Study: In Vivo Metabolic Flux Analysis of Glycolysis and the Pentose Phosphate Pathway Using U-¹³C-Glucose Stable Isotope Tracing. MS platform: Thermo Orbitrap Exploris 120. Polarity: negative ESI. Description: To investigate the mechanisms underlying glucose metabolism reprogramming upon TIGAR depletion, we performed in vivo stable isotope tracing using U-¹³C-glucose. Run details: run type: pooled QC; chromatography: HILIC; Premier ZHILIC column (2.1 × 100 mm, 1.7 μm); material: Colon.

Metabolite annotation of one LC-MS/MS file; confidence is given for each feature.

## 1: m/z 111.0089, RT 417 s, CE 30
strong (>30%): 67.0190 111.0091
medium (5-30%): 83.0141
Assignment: Likely formula C5H4O3 ([M-H]-, ion C5H3O3-).
Assigned peaks: 111.0091 C5H3O3- (precursor) | 83.0141 C4H3O2- | 67.0190 C4H3O-
Possible structures for C5H4O3 [M-H]- (probability): 8% 5-hydroxyfuran-2-carbaldehyde, O=Cc1ccc(O)o1 | 8% 5-hydroxypyran-2-one, O=c1ccc(O)co1 | 6% 4-hydroxy-5-methylidenefuran-2-one, C=C1OC(=O)C=C1O | 6% 3-hydroxy-2H-pyran-2-one, O=c1occcc1O | 72% none of these

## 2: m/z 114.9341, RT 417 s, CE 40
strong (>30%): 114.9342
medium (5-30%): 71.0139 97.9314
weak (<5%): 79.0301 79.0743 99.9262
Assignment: Unknown.

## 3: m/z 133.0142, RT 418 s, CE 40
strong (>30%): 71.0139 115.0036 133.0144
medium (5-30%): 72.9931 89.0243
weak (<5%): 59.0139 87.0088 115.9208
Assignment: Composition C4H5O5-; not identified further.
Assigned peaks: 133.0144 C4H5O5- (precursor) | 115.0036 C4H3O4- | 89.0243 C3H5O3- | 72.9931 C2HO3- | 71.0139 C3H3O2-

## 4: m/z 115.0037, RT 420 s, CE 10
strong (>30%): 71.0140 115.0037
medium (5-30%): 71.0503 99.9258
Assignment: Likely formula C4H4O4 ([M-H]-, ion C4H3O4-).
Assigned peaks: 115.0037 C4H3O4- (precursor) | 71.0140 C3H3O2-
Possible structures for C4H4O4 [M-H]- (probability): 16% Fumaric acid, O=C(O)C=CC(=O)O | 7% 3-hydroxy-4-oxobut-2-enoic acid, O=CC(O)=CC(=O)O | 3% 2-oxooxetane-3-carboxylic acid, O=C(O)C1COC1=O | 74% none of these

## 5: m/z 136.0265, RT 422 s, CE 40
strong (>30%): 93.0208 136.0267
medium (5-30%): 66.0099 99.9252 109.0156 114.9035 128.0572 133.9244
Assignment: Composition C4H2N5O-; not identified further.

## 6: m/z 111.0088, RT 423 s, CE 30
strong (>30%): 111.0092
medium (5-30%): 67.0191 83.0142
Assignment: Likely formula C5H4O3 ([M-H]-, ion C5H3O3-).
Assigned peaks: 111.0092 C5H3O3- (precursor) | 83.0142 C4H3O2- | 67.0191 C4H3O-
Possible structures for C5H4O3 [M-H]- (probability): 8% 5-hydroxyfuran-2-carbaldehyde, O=Cc1ccc(O)o1 | 8% 5-hydroxypyran-2-one, O=c1ccc(O)co1 | 6% 4-hydroxy-5-methylidenefuran-2-one, C=C1OC(=O)C=C1O | 6% 3-hydroxy-2H-pyran-2-one, O=c1occcc1O | 72% none of these

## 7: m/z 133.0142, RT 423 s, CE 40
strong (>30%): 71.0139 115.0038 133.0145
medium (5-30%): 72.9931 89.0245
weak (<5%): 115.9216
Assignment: Composition C4H5O5-; not identified further.
Assigned peaks: 133.0145 C4H5O5- (precursor) | 115.0038 C4H3O4- | 89.0245 C3H5O3- | 72.9931 C2HO3- | 71.0139 C3H3O2-

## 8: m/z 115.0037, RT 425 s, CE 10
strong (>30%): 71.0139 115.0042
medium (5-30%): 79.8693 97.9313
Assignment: Likely formula C4H4O4 ([M-H]-, ion C4H3O4-).
Assigned peaks: 115.0042 C4H3O4- (precursor) | 71.0139 C3H3O2-
Possible structures for C4H4O4 [M-H]- (probability): 32% Fumaric acid, O=C(O)C=CC(=O)O | 4% 3-hydroxy-4-oxobut-2-enoic acid, O=CC(O)=CC(=O)O | 4% 2-methyl-3-oxooxirane-2-carboxylic acid, CC1(C(=O)O)OC1=O | 60% none of these

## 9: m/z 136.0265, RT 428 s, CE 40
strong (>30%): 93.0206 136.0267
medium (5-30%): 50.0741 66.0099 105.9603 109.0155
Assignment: Composition C4H2N5O-; not identified further.

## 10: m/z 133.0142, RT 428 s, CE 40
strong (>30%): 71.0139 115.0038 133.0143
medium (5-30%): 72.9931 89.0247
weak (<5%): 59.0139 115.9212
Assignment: Composition C4H5O5-; not identified further.
Assigned peaks: 133.0143 C4H5O5- (precursor) | 115.0038 C4H3O4- | 89.0247 C3H5O3- | 72.9931 C2HO3- | 71.0139 C3H3O2-

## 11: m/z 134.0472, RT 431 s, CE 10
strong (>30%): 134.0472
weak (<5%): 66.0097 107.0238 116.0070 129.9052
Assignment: Composition C5H4N5-; not identified further.

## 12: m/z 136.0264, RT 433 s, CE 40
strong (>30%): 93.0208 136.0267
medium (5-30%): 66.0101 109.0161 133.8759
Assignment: Composition C4H2N5O-; not identified further.

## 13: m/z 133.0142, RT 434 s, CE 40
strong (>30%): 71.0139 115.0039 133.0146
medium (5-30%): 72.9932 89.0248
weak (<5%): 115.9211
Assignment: Composition C4H5O5-; not identified further. Class: Hydroxy acids and derivatives.
Assigned peaks: 133.0146 C4H5O5- (precursor) | 115.0039 C4H3O4- | 89.0248 C3H5O3- | 72.9932 C2HO3- | 71.0139 C3H3O2-

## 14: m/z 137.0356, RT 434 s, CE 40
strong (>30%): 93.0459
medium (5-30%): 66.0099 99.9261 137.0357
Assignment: Composition C6H5N2O2-; not identified further.
Assigned peaks: 137.0357 C6H5N2O2- (precursor) | 93.0459 C5H5N2-

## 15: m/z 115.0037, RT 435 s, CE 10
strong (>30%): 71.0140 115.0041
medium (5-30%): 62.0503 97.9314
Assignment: Likely formula C4H4O4 ([M-H]-, ion C4H3O4-).
Assigned peaks: 115.0041 C4H3O4- (precursor) | 71.0140 C3H3O2-
Possible structures for C4H4O4 [M-H]- (probability): 32% Fumaric acid, O=C(O)C=CC(=O)O | 4% 3-hydroxy-4-oxobut-2-enoic acid, O=CC(O)=CC(=O)O | 4% 2-methyl-3-oxooxirane-2-carboxylic acid, CC1(C(=O)O)OC1=O | 60% none of these

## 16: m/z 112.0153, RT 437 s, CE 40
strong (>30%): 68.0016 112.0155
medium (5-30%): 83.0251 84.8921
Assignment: Composition C3H2N3O2-; not identified further.
Assigned peaks: 112.0155 C3H2N3O2- (precursor) | 68.0016 C2N2O-•

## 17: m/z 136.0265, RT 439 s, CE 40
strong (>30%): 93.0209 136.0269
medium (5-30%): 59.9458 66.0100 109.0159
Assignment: Composition C4H2N5O-; not identified further.

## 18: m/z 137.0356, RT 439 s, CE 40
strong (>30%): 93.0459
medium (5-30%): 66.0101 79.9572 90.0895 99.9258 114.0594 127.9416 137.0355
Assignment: Likely formula C6H6N2O2 ([M-H]-, ion C6H5N2O2-).
Assigned peaks: 137.0355 C6H5N2O2- (precursor) | 93.0459 C5H5N2-
Possible structures for C6H6N2O2 [M-H]- (probability): 15% Urocanic acid, O=C(O)C=Cc1cnc[nH]1 | 6% 6-aminonicotinic acid, Nc1ccc(C(=O)O)cn1 | 4% 2-aminonicotinic acid, Nc1ncccc1C(=O)O | 75% none of these

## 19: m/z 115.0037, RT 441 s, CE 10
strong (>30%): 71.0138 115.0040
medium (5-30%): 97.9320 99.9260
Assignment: Likely formula C4H4O4 ([M-H]-, ion C4H3O4-).
Assigned peaks: 115.0040 C4H3O4- (precursor) | 71.0138 C3H3O2-
Possible structures for C4H4O4 [M-H]- (probability): 16% Fumaric acid, O=C(O)C=CC(=O)O | 3% 3-hydroxy-4-oxobut-2-enoic acid, O=CC(O)=CC(=O)O | 81% none of these

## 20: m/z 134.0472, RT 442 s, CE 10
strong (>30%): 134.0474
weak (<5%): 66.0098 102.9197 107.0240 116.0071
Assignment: Composition C5H4N5-; not identified further.

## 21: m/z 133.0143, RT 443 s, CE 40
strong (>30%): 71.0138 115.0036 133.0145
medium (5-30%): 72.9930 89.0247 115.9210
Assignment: Composition C4H5O5-; not identified further.
Assigned peaks: 133.0145 C4H5O5- (precursor) | 115.0036 C4H3O4- | 89.0247 C3H5O3- | 72.9930 C2HO3- | 71.0138 C3H3O2-

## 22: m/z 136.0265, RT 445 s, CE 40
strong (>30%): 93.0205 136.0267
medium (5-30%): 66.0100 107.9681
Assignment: Composition C4H2N5O-; not identified further.

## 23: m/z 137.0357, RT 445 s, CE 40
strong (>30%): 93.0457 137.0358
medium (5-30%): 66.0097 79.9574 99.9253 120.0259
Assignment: Likely formula C6H6N2O2 ([M-H]-, ion C6H5N2O2-).
Assigned peaks: 137.0358 C6H5N2O2- (precursor) | 93.0457 C5H5N2-
Possible structures for C6H6N2O2 [M-H]- (probability): 26% Urocanic acid, O=C(O)C=Cc1cnc[nH]1 | 4% 6-aminonicotinic acid, Nc1ccc(C(=O)O)cn1 | 3% 2-aminonicotinic acid, Nc1ncccc1C(=O)O | 67% none of these

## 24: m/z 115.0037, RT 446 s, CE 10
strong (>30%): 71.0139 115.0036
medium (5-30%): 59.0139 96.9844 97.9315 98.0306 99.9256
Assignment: Likely formula C4H4O4 ([M-H]-, ion C4H3O4-).
Assigned peaks: 115.0036 C4H3O4- (precursor) | 71.0139 C3H3O2- | 59.0139 C2H3O2-
Possible structures for C4H4O4 [M-H]- (probability): 17% Fumaric acid, O=C(O)C=CC(=O)O | 5% 4-hydroxy-5-methyl-1,3-dioxol-2-one, Cc1oc(=O)oc1O | 4% 3-hydroxy-4-oxobut-2-enoic acid, O=CC(O)=CC(=O)O | 74% none of these

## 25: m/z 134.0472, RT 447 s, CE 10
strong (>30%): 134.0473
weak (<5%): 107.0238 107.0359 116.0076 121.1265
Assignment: Composition C5H4N5-; not identified further.
Assigned peaks: 134.0473 C5H4N5- (precursor) | 107.0359 C4H3N4-

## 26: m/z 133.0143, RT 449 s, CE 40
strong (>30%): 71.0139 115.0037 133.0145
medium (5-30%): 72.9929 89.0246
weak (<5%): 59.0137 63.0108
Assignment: Composition C4H5O5-; not identified further. Class: Hydroxy acids and derivatives.
Assigned peaks: 133.0145 C4H5O5- (precursor) | 115.0037 C4H3O4- | 89.0246 C3H5O3- | 72.9929 C2HO3- | 71.0139 C3H3O2- | 59.0137 C2H3O2-

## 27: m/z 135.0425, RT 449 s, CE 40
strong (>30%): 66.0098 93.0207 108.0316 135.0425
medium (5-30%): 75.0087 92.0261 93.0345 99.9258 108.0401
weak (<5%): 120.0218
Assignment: Likely formula C4H4N6 ([M-H]-, ion C4H3N6-).

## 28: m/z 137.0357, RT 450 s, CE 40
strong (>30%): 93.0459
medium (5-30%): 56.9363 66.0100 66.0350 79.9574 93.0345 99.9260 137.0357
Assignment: Likely formula C6H6N2O2 ([M-H]-, ion C6H5N2O2-).
Assigned peaks: 137.0357 C6H5N2O2- (precursor) | 93.0459 C5H5N2- | 66.0350 C4H4N-
Possible structures for C6H6N2O2 [M-H]- (probability): 18% Urocanic acid, O=C(O)C=Cc1cnc[nH]1 | 8% 2-aminonicotinic acid, Nc1ncccc1C(=O)O | 3% 6-aminonicotinic acid, Nc1ccc(C(=O)O)cn1 | 71% none of these

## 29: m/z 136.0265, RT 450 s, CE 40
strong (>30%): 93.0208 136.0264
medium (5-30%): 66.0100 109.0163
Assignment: Composition C4H2N5O-; not identified further.

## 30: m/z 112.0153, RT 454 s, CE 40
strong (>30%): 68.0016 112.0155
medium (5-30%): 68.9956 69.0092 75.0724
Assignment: Likely formula C3H3N3O2 ([M-H]-, ion C3H2N3O2-).
Assigned peaks: 112.0155 C3H2N3O2- (precursor) | 69.0092 C2HN2O- | 68.0016 C2N2O-•
